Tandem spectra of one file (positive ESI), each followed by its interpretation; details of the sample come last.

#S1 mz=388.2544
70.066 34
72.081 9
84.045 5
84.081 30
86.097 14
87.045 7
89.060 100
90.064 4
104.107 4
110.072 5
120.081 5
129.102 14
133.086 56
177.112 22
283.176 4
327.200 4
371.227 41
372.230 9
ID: Composition C16H38NO9+; not identified further. Likely class: Organooxygen compounds. Confidence 0.99. Elutes at 130 s.
Peaks:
  87.045 C4H7O2+
  89.060 C4H9O2+
  133.086 C6H13O3+
  177.112 C8H17O4+
  283.176 C12H27O7+

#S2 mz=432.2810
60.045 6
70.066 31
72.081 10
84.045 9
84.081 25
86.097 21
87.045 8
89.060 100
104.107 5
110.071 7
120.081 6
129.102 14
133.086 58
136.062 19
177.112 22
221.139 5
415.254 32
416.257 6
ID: Composition C18H42NO10+; not identified further. Likely class: Organooxygen compounds. Confidence 1.00. Elutes at 132 s.
Peaks:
  87.045 C4H7O2+
  89.060 C4H9O2+
  133.086 C6H13O3+
  177.112 C8H17O4+
  221.139 C10H21O5+
  415.254 C18H39O10+

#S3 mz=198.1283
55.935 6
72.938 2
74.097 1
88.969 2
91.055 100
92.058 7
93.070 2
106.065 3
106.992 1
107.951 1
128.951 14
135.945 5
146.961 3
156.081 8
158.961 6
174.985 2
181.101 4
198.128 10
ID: Composition C14H16N+; not identified further. Likely class: Benzene and substituted derivatives. Confidence 1.00. Elutes at 136 s.
Peaks:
  91.055 C7H7+
  156.081 C11H10N+
  181.101 C14H13+
  198.128 C14H16N+ (precursor)

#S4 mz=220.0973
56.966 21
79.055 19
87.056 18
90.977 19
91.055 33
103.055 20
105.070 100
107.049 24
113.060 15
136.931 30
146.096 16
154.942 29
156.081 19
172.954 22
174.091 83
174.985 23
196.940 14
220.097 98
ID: Composition C12H14NO3+; not identified further. Likely class: Carboxylic acids and derivatives. Confidence 0.99. Elutes at 137 s.
Peaks:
  79.055 C6H7+
  91.055 C7H7+
  103.055 C8H7+
  105.070 C8H9+
  107.049 C7H7O+
  113.060 C6H9O2+
  146.096 C10H12N+
  156.081 C11H10N+
  174.091 C11H12NO+
  220.097 C12H14NO3+ (precursor)

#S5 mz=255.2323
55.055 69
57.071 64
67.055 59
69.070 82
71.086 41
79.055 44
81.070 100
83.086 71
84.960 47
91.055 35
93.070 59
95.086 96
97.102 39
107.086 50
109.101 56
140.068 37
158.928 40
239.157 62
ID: Composition C16H31O2+; not identified further. Likely class: Fatty Acyls. Confidence 1.00. Elutes at 140 s.
Peaks:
  55.055 C4H7+
  57.071 C4H9+
  67.055 C5H7+
  69.070 C5H9+
  71.086 C5H11+
  79.055 C6H7+
  81.070 C6H9+
  83.086 C6H11+
  91.055 C7H7+
  93.070 C7H9+
  95.086 C7H11+
  97.102 C7H13+
  107.086 C8H11+
  109.101 C8H13+

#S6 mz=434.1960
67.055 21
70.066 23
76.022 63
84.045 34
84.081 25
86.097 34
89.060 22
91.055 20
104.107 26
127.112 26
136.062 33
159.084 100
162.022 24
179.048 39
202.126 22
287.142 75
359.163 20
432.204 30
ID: Ion C18H32N3O7S+, likely [M+H]+ of C18H31N3O7S; structure open. Likely class: Carboxylic acids and derivatives. Confidence 0.90. Elutes at 141 s.
Chance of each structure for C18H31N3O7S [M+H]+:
  CCCCCC(=O)CCSCC(NC(=O)CCC(N)C(=O)O)C(=O)NCC(=O)O (in silico) 22%
  not listed 78%
Peaks:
  67.055 C5H7+
  70.066 C4H8N+
  76.022 C2H6NS+
  84.045 C4H6NO+
  84.081 C5H10N+
  86.097 C5H12N+
  89.060 C4H9O2+
  91.055 C7H7+
  104.107 C5H14NO+
  127.112 C8H15O+
  136.062 C4H10NO4+
  159.084 C8H15OS+
  162.022 C5H8NO3S+
  202.126 C10H20NOS+

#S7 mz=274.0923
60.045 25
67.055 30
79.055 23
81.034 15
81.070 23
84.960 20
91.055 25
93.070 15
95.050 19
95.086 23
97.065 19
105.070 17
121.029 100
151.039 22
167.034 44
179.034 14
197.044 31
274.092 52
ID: Composition C11H16NO7+; not identified further. Possibly formed in the source. Confidence 1.00. Elutes at 149 s.
Peaks:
  60.045 C2H6NO+
  67.055 C5H7+
  79.055 C6H7+
  81.034 C5H5O+
  81.070 C6H9+
  91.055 C7H7+
  93.070 C7H9+
  95.050 C6H7O+
  95.086 C7H11+
  97.065 C6H9O+
  105.070 C8H9+
  121.029 C7H5O2+
  151.039 C8H7O3+
  167.034 C8H7O4+
  179.034 C9H7O4+
  197.044 C9H9O5+
  274.092 C11H16NO7+ (precursor)

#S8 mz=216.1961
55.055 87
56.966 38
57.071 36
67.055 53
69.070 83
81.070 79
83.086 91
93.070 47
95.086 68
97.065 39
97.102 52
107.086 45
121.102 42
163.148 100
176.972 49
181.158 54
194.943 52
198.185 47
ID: Ion C12H26NO2+, likely [M+NH4]+ of C12H22O2; structure open. Confidence 0.91. Elutes at 149 s.
Chance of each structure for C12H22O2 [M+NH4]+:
  gamma-Dodecalactone, CCCCCCCCC1CCC(=O)O1 10%
  decaen-1-yl acetate, CCCCCCCCC=COC(C)=O 5%
  not listed 85%
Peaks:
  55.055 C4H7+
  57.071 C4H9+
  67.055 C5H7+
  69.070 C5H9+
  81.070 C6H9+
  83.086 C6H11+
  93.070 C7H9+
  95.086 C7H11+
  97.065 C6H9O+
  97.102 C7H13+
  107.086 C8H11+
  121.102 C9H13+
  163.148 C12H19+
  181.158 C12H21O+

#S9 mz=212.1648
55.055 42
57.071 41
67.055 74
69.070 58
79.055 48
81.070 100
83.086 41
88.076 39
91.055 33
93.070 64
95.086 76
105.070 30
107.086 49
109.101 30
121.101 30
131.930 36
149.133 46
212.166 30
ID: Composition C12H22NO2+; not identified further. Confidence 0.93. Elutes at 150 s.
Peaks:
  55.055 C4H7+
  57.071 C4H9+
  67.055 C5H7+
  69.070 C5H9+
  79.055 C6H7+
  81.070 C6H9+
  83.086 C6H11+
  91.055 C7H7+
  93.070 C7H9+
  95.086 C7H11+
  105.070 C8H9+
  107.086 C8H11+
  109.101 C8H13+
  121.101 C9H13+
  149.133 C11H17+
  212.166 C12H22NO2+ (precursor)

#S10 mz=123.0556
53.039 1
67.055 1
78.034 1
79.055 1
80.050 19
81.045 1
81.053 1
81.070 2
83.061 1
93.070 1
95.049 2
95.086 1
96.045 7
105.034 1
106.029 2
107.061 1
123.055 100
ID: Tentative: Nicotinamide (C6H6N2O, [M+H]+), NC(=O)c1cccnc1, or a close isomer. Could also be Isonicotinamide (NC(=O)c1ccncc1). Compound class: Organoheterocyclic compounds > Pyridines and derivatives. Elutes at 150 s.
Peaks:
  53.039 C4H5+
  78.034 C5H4N+
  80.050 C5H6N+
  96.045 C5H6NO+
  106.029 C6H4NO+
  123.055 C6H7N2O+ (precursor)

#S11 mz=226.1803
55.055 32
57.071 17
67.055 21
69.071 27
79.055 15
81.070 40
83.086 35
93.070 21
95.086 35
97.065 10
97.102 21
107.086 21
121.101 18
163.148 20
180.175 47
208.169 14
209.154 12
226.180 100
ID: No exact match. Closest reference: FA 13:1;O2 ([M+H-H2O]+ 227.1642), shifted by -0.9840 (+HN -O). That gives C13H24NO2+. Reads as O replaced by NH (such as acid to amide). The link is tentative. Elutes at 152 s.
Peaks:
  55.055 C4H7+
  57.071 C4H9+
  67.055 C5H7+
  69.071 C5H9+
  79.055 C6H7+
  81.070 C6H9+
  83.086 C6H11+
  93.070 C7H9+
  95.086 C7H11+
  97.065 C6H9O+
  97.102 C7H13+
  107.086 C8H11+
  121.101 C9H13+
  163.148 C12H19+
  180.175 C12H22N+
  226.180 C13H24NO2+ (precursor)

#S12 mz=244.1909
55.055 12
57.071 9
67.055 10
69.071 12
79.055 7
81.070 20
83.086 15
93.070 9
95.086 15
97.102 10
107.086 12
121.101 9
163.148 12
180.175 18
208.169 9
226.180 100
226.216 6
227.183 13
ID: Ion C13H26NO3+, likely [M+H]+ of C13H25NO3; structure open. Likely class: Fatty Acyls. Confidence 0.97. Elutes at 152 s.
Chance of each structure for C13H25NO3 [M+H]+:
  13-amino-13-oxotridecanoic acid, NC(=O)CCCCCCCCCCCC(=O)O (in silico) 21%
  not listed 79%
Peaks:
  55.055 C4H7+
  57.071 C4H9+
  67.055 C5H7+
  69.071 C5H9+
  79.055 C6H7+
  81.070 C6H9+
  83.086 C6H11+
  93.070 C7H9+
  95.086 C7H11+
  97.102 C7H13+
  107.086 C8H11+
  121.101 C9H13+
  163.148 C12H19+
  180.175 C12H22N+
  226.180 C13H24NO2+

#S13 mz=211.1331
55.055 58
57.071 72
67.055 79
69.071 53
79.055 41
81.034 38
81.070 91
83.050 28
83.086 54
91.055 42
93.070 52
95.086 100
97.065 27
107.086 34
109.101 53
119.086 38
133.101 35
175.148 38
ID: Composition C12H19O3+; not identified further. Confidence 1.00. Elutes at 156 s.
Peaks:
  55.055 C4H7+
  57.071 C4H9+
  67.055 C5H7+
  69.071 C5H9+
  79.055 C6H7+
  81.034 C5H5O+
  81.070 C6H9+
  83.050 C5H7O+
  83.086 C6H11+
  91.055 C7H7+
  93.070 C7H9+
  95.086 C7H11+
  97.065 C6H9O+
  107.086 C8H11+
  109.101 C8H13+
  119.086 C9H11+
  133.101 C10H13+

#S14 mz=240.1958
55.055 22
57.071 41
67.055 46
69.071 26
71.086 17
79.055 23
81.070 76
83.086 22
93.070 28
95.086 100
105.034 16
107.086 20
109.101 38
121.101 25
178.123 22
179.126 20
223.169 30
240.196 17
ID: Composition C14H26NO2+; not identified further. Confidence 1.00. Elutes at 159 s.
Peaks:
  55.055 C4H7+
  57.071 C4H9+
  67.055 C5H7+
  69.071 C5H9+
  71.086 C5H11+
  79.055 C6H7+
  81.070 C6H9+
  83.086 C6H11+
  93.070 C7H9+
  95.086 C7H11+
  105.034 C7H5O+
  107.086 C8H11+
  109.101 C8H13+
  121.101 C9H13+
  178.123 C11H16NO+
  223.169 C14H23O2+
  240.196 C14H26NO2+ (precursor)

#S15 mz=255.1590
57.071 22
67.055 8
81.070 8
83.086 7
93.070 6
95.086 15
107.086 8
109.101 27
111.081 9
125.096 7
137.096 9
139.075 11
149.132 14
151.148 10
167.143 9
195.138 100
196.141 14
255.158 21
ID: Composition C14H23O4+; not identified further. Confidence 0.99. Elutes at 160 s.
Peaks:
  57.071 C4H9+
  67.055 C5H7+
  81.070 C6H9+
  83.086 C6H11+
  93.070 C7H9+
  95.086 C7H11+
  107.086 C8H11+
  109.101 C8H13+
  111.081 C7H11O+
  125.096 C8H13O+
  137.096 C9H13O+
  139.075 C8H11O2+
  149.132 C11H17+
  151.148 C11H19+
  167.143 C11H19O+
  195.138 C12H19O2+
  255.158 C14H23O4+ (precursor)

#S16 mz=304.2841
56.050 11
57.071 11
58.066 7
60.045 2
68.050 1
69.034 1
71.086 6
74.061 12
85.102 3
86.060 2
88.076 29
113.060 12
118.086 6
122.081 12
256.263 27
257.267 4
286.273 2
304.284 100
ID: Composition C17H38NO3+; not identified further. Likely class: Organonitrogen compounds. Confidence 0.98. Elutes at 161 s.
Chance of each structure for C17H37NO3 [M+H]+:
  N,N-bis(2-hydroxyethyl)tridecan-1-amine oxide, CCCCCCCCCCCCC[N+]([O-])(CCO)CCO 55%
  not listed 45%
Peaks:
  56.050 C3H6N+
  57.071 C4H9+
  58.066 C3H8N+
  60.045 C2H6NO+
  69.034 C4H5O+
  71.086 C5H11+
  74.061 C3H8NO+
  85.102 C6H13+
  86.060 C4H8NO+
  88.076 C4H10NO+
  113.060 C6H9O2+
  118.086 C5H12NO2+
  122.081 C4H12NO3+
  304.284 C17H38NO3+ (precursor)

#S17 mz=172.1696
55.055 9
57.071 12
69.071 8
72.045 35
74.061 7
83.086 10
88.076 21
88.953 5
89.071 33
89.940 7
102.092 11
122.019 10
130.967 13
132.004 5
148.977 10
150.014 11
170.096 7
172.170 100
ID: Ion C10H22NO+, likely [M+H]+ of C10H21NO; structure open. Confidence 0.91. Elutes at 162 s.
Chance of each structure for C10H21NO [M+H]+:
  Decanamide, CCCCCCCCCC(N)=O 13%
  not listed 87%
Peaks:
  55.055 C4H7+
  57.071 C4H9+
  69.071 C5H9+
  72.045 C3H6NO+
  74.061 C3H8NO+
  83.086 C6H11+
  88.076 C4H10NO+
  102.092 C5H12NO+
  172.170 C10H22NO+ (precursor)

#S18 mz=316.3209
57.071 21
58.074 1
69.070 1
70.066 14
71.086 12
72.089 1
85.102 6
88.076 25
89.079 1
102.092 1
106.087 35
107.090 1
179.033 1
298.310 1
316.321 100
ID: Composition C19H42NO2+; not identified further. Confidence 1.00. Elutes at 164 s.
Peaks:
  57.071 C4H9+
  71.086 C5H11+
  85.102 C6H13+
  316.321 C19H42NO2+ (precursor)

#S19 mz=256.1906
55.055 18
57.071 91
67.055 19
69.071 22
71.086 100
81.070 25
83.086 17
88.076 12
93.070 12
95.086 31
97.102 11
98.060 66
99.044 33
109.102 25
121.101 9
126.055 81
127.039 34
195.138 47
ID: Composition C14H26NO3+; not identified further. Confidence 1.00. Elutes at 165 s.
Peaks:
  55.055 C4H7+
  57.071 C4H9+
  67.055 C5H7+
  69.071 C5H9+
  71.086 C5H11+
  81.070 C6H9+
  83.086 C6H11+
  88.076 C4H10NO+
  93.070 C7H9+
  95.086 C7H11+
  97.102 C7H13+
  98.060 C5H8NO+
  99.044 C5H7O2+
  109.102 C8H13+
  121.101 C9H13+
  126.055 C6H8NO2+
  127.039 C6H7O3+
  195.138 C12H19O2+

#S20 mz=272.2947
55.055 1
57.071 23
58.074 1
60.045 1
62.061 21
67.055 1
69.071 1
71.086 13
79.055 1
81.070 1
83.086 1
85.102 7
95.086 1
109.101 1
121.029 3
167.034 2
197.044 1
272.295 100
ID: Ion C17H38NO+, likely [M+H]+ of C17H37NO; structure open. Confidence 0.97. Elutes at 166 s.
Chance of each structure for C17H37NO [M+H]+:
  CCCCCCCCCCCCCC(C)NCCO (in silico) 12%
  2-pentadecoxyethanamine, CCCCCCCCCCCCCCCOCCN 10%
  not listed 78%
Peaks:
  55.055 C4H7+
  57.071 C4H9+
  62.061 C2H8NO+
  67.055 C5H7+
  71.086 C5H11+
  85.102 C6H13+
  272.295 C17H38NO+ (precursor)

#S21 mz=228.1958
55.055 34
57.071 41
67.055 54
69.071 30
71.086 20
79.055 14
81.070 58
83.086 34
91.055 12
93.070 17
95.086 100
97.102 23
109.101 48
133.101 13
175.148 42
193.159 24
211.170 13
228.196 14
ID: Composition C13H26NO2+; not identified further. Likely class: Fatty Acyls. Confidence 1.00. Elutes at 166 s.
Peaks:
  55.055 C4H7+
  57.071 C4H9+
  67.055 C5H7+
  69.071 C5H9+
  71.086 C5H11+
  79.055 C6H7+
  81.070 C6H9+
  83.086 C6H11+
  91.055 C7H7+
  93.070 C7H9+
  95.086 C7H11+
  97.102 C7H13+
  109.101 C8H13+
  133.101 C10H13+
  175.148 C13H19+
  193.159 C13H21O+
  211.170 C13H23O2+
  228.196 C13H26NO2+ (precursor)

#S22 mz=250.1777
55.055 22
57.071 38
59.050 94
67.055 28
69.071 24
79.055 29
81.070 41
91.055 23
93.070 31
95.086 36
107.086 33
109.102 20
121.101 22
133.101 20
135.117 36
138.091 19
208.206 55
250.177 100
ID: Composition C13H25NNaO2+; not identified further. Another ion of the same compound would help confirm this. Confidence 0.98. Elutes at 166 s.
Peaks:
  55.055 C4H7+
  57.071 C4H9+
  59.050 C3H7O+
  67.055 C5H7+
  69.071 C5H9+
  79.055 C6H7+
  81.070 C6H9+
  91.055 C7H7+
  93.070 C7H9+
  95.086 C7H11+
  107.086 C8H11+
  109.102 C8H13+
  121.101 C9H13+
  133.101 C10H13+
  135.117 C10H15+
  138.091 C8H12NO+
  250.177 C13H25NNaO2+ (precursor)

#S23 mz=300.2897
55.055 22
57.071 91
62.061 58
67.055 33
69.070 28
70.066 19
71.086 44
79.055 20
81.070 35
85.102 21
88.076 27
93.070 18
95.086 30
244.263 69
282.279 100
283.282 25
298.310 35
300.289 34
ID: Fragments are those of a N-acylethanolamine. Mass fits NAE 16:0, C18H37NO2, as [M+H]+. Elutes at 166 s.
Peaks:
  55.055 C4H7+
  57.071 C4H9+
  62.061 C2H8NO+
  67.055 C5H7+
  69.070 C5H9+
  70.066 C4H8N+
  71.086 C5H11+
  79.055 C6H7+
  81.070 C6H9+
  85.102 C6H13+
  88.076 C4H10NO+
  93.070 C7H9+
  95.086 C7H11+
  300.289 C18H38NO2+ (precursor)

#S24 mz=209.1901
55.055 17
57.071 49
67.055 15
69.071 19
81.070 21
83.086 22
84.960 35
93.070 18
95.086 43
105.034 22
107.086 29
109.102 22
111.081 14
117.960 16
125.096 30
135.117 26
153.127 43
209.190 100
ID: Composition C14H25O+; not identified further. Confidence 1.00. Elutes at 167 s.
Peaks:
  55.055 C4H7+
  57.071 C4H9+
  67.055 C5H7+
  69.071 C5H9+
  81.070 C6H9+
  83.086 C6H11+
  93.070 C7H9+
  95.086 C7H11+
  107.086 C8H11+
  109.102 C8H13+
  111.081 C7H11O+
  125.096 C8H13O+
  135.117 C10H15+
  153.127 C10H17O+
  209.190 C14H25O+ (precursor)

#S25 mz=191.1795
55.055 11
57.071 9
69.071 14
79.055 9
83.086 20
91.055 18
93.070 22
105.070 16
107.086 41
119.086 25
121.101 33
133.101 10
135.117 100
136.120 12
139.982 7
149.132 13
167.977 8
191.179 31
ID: Composition C14H23+; not identified further. Confidence 1.00. Elutes at 167 s.
Peaks:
  55.055 C4H7+
  57.071 C4H9+
  69.071 C5H9+
  79.055 C6H7+
  83.086 C6H11+
  91.055 C7H7+
  93.070 C7H9+
  105.070 C8H9+
  107.086 C8H11+
  119.086 C9H11+
  121.101 C9H13+
  133.101 C10H13+
  135.117 C10H15+
  149.132 C11H17+
  191.179 C14H23+ (precursor)

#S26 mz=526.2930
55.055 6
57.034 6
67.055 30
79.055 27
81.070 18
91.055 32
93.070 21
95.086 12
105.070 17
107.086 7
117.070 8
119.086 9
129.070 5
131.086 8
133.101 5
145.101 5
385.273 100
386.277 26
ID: [M+H]+ of LPE 22:6, C27H44NO7P (rule-based lipid annotation). Double-bond position and branching are not determined. Elutes at 168 s.
Peaks:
  55.055 C4H7+
  57.034 C3H5O+
  67.055 C5H7+
  79.055 C6H7+
  81.070 C6H9+
  91.055 C7H7+
  93.070 C7H9+
  95.086 C7H11+
  105.070 C8H9+
  107.086 C8H11+
  117.070 C9H9+
  119.086 C9H11+
  129.070 C10H9+
  131.086 C10H11+
  133.101 C10H13+
  145.101 C11H13+

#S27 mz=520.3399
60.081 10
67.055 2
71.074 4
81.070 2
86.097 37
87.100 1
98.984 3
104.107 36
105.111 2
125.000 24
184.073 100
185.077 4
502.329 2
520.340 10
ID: LPC 18:2, C26H50NO7P, [M+H]+; lysophosphatidylcholine by its class-specific fragments. Elutes at 168 s.
Peaks:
  60.081 C3H10N+
  86.097 C5H12N+
  104.107 C5H14NO+
  125.000 C2H6O4P+
  184.073 C5H15NO4P+
  520.340 C26H51NO7P+ (precursor)

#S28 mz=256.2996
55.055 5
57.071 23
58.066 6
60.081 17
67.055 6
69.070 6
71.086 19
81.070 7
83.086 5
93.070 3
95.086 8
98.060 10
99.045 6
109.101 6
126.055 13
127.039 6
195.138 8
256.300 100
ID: Composition C17H38N+; not identified further. Confidence 0.99. Elutes at 169 s.
Peaks:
  55.055 C4H7+
  57.071 C4H9+
  69.070 C5H9+
  71.086 C5H11+
  83.086 C6H11+
  256.300 C17H38N+ (precursor)

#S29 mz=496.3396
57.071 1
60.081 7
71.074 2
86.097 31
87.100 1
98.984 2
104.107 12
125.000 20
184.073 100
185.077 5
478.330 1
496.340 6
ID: LPC 16:0, C24H50NO7P, [M+H]+; lysophosphatidylcholine by its class-specific fragments. Elutes at 169 s.
Peaks:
  60.081 C3H10N+
  86.097 C5H12N+
  104.107 C5H14NO+
  125.000 C2H6O4P+
  184.073 C5H15NO4P+
  496.340 C24H51NO7P+ (precursor)

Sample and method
Organism or sample type: Mus musculus
MS platform: Q Exactive
Sample: latitude and longitude as deposited: 35.19 N, 97.44 W; extract: methanol-water (1:1); material: heart slices; method: C8 column, positive mode, Q Exactive
Dataset: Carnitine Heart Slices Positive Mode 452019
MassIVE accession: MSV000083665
